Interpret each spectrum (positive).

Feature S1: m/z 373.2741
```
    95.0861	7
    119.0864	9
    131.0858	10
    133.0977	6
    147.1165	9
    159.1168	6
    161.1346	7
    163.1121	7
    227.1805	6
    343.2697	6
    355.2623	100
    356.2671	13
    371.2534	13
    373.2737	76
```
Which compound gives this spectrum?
The ion is C24H37O3+. Likely class: Steroids and steroid derivatives. tR 293 s.

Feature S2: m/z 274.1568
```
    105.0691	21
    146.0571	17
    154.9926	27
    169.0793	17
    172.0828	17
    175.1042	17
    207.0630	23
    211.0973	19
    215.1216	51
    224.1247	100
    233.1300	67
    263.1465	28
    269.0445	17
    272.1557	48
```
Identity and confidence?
Unassigned. tR 296 s.

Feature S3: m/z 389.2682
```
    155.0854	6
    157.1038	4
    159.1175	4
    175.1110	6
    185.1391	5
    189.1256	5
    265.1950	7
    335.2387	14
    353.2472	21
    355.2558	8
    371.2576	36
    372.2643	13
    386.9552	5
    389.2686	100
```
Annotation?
Fragment formulas: 371.2576 C24H35O3+, 353.2472 C24H33O2+, 335.2387 C24H31O+. The ion is C24H37O4+. tR 313 s.
Structure candidates, most likely first: 3,12-Diketocholanic acid, CC(CCC(=O)O)C1CCC2C3CCC4CC(=O)CCC4(C)C3CC(=O)C12C as [M+H]+ 0.07; CC(CCC(=O)O)C1CCC2C3C(O)C(O)C4CC(O)CCC4(C)C3CC(O)C12C as [M+H-2H2O]+ 0.04; something else 0.89

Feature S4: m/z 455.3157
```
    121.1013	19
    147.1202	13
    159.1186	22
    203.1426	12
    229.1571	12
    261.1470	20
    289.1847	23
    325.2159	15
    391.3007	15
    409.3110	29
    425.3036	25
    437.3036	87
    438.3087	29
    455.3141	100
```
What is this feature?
The ion is C29H43O4+. tR 315 s.

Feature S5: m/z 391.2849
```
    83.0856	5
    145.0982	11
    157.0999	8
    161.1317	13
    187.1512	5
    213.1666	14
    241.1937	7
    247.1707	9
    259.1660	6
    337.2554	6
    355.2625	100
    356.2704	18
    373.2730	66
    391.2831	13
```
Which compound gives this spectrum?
The ion is C24H39O4+. Likely class: Steroids and steroid derivatives. tR 320 s.

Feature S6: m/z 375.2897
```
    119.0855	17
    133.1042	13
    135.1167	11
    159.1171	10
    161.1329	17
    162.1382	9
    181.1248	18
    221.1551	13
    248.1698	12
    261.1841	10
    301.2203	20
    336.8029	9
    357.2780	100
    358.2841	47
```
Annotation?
The ion is C24H39O3+. Likely class: Steroids and steroid derivatives. tR 332 s.
Structure candidates for C24H38O3 [M+H]+, most likely first: CC(CCC(=O)O)C1CCC2C3C(=O)CC4CCCCC4(C)C3CCC12C 0.07; CC(CCC(=O)O)C1CCC2C3CC(=O)C4CCCCC4(C)C3CCC12C 0.05; something else 0.88

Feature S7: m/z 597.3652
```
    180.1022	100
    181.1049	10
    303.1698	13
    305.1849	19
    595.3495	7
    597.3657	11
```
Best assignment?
C33H49N4O6+; most likely C33H48N4O6 as [M+H]+. No structure assigned. tR 334 s.
Structure candidates for C33H48N4O6 [M+H]+, most likely first: Stercobilinogen, CCC1C(=O)NC(Cc2[nH]c(Cc3[nH]c(CC4NC(=O)C(C)C4CC)c(C)c3CCC(=O)O)c(CCC(=O)O)c2C)C1C 0.50; something else 0.50

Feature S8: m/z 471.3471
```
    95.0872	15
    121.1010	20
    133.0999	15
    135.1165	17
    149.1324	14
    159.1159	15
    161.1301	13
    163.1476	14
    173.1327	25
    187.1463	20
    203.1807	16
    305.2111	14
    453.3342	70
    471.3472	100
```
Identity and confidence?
Main product ions: 453.3342 C30H45O3+, 173.1327 C13H17+. The ion is C30H47O4+. tR 349 s.

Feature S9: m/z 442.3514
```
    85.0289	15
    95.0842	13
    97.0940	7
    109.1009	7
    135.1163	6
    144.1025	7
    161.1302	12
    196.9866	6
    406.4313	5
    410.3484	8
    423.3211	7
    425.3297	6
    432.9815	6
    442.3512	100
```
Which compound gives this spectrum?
Fragment formulas: 425.3297 C25H45O5+, 144.1025 C7H14NO2+, 135.1163 C10H15+, 109.1009 C8H13+, 85.0289 C4H5O2+. Lipid: CAR 18:1;O (C25H47NO5, [M+H]+). tR 350 s.

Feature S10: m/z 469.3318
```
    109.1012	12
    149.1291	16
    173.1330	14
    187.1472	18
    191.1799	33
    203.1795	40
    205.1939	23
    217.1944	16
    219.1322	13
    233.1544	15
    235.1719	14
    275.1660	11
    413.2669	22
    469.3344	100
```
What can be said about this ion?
The ion is C30H45O4+. tR 357 s.
Structure candidates, most likely first: 3-oxoglycyrrhetinic acid, CC1(C(=O)O)CCC2(C)CCC3(C)C(=CC(=O)C4C5(C)CCC(=O)C(C)(C)C5CCC43C)C2C1 as [M+H]+ 0.27; CC1(C(=O)O)CCC2(C(=O)O)CCC3(C)C(=CCC4C5(C)CCC(O)C(C)(C)C5CCC43C)C2C1 as [M+H-H2O]+ 0.12; CC1(C)CCC2(C)CCC3(C)C(=CC(=O)C4C5(C)CCC(=O)C(C)(C(=O)O)C5CCC43C)C2C1 as [M+H]+ 0.06; Glabrolide, CC12CC(OC1=O)C1(C)CCC3(C)C(=CC(=O)C4C5(C)CCC(O)C(C)(C)C5CCC43C)C1C2 as [M+H]+ 0.05; something else 0.50

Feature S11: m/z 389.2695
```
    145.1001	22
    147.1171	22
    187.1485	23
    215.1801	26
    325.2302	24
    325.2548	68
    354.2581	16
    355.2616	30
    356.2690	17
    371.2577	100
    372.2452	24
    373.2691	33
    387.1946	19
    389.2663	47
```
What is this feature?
The ion is C24H37O4+. tR 361 s.
Structure candidates for C24H36O4 [M+H]+, most likely first: 3,12-Diketocholanic acid, CC(CCC(=O)O)C1CCC2C3CCC4CC(=O)CCC4(C)C3CC(=O)C12C 0.24; something else 0.76

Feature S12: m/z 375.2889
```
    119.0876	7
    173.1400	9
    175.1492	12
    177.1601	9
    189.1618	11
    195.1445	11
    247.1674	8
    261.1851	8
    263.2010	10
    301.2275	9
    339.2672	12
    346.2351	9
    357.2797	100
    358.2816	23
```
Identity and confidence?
The ion is C24H39O3+. tR 383 s.

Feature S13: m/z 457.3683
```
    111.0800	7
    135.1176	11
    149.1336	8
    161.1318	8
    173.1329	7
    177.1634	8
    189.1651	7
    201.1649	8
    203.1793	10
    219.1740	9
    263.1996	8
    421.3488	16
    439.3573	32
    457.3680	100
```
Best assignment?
The ion is C30H49O3+. tR 421 s.

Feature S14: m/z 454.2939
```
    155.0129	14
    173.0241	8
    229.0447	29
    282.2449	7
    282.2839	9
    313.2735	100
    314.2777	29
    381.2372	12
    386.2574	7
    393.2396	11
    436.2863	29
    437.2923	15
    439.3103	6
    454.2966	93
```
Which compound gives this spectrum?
Main product ions: 436.2863 C21H43NO6P+, 393.2396 C19H38O6P+, 313.2735 C19H37O3+, 282.2449 C17H32NO2+. [M+H]+ of LPE 16:0, C21H44NO7P (rule-based lipid annotation). tR 431 s.

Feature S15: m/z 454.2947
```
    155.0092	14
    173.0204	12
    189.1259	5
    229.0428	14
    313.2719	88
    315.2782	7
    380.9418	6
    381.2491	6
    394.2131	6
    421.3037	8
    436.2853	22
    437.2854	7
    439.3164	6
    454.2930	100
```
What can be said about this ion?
[M+H]+ of LPE 16:0, C21H44NO7P (rule-based lipid annotation). tR 432 s.

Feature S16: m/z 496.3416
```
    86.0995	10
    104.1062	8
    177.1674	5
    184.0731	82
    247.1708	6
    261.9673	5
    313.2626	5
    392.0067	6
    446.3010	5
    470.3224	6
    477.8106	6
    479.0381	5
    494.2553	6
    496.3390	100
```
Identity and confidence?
LPC 16:0, C24H50NO7P, [M+H]+; lysophosphatidylcholine by its class-specific fragments. tR 437 s.

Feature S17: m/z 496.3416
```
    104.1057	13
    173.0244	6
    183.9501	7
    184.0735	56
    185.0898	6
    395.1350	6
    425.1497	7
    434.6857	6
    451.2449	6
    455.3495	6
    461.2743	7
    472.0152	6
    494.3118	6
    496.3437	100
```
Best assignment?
Lipid: LPC 16:0 (C24H50NO7P, [M+H]+). tR 438 s.

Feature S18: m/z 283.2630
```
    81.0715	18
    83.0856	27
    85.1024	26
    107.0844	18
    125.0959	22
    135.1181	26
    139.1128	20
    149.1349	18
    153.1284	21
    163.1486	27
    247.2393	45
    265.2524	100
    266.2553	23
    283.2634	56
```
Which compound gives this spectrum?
Main product ions: 265.2524 C18H33O+, 153.1284 C10H17O+, 135.1181 C10H15+, 125.0959 C8H13O+, 85.1024 C6H13+, 83.0856 C6H11+. The ion is C18H35O2+. tR 489 s.

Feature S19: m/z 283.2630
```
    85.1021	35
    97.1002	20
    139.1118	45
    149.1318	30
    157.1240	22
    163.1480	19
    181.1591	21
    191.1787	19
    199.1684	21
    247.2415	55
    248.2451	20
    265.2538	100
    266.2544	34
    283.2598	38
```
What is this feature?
Main product ions: 265.2538 C18H33O+, 247.2415 C18H31+. The ion is C18H35O2+. tR 490 s.

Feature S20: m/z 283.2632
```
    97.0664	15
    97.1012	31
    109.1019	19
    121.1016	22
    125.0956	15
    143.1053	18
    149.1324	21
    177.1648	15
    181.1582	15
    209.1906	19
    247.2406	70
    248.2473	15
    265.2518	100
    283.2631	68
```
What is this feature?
Main product ions: 265.2518 C18H33O+, 247.2406 C18H31+, 121.1016 C9H13+, 97.1012 C7H13+. The ion is C18H35O2+. tR 491 s.

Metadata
Species: Mus musculus
Instrument: maXis
Study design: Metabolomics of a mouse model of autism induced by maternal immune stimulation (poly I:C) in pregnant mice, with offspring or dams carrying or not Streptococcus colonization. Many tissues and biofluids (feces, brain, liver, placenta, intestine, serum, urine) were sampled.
Run details: material: cecum
Dataset: CalTech murine model autism study 2nd set
MassIVE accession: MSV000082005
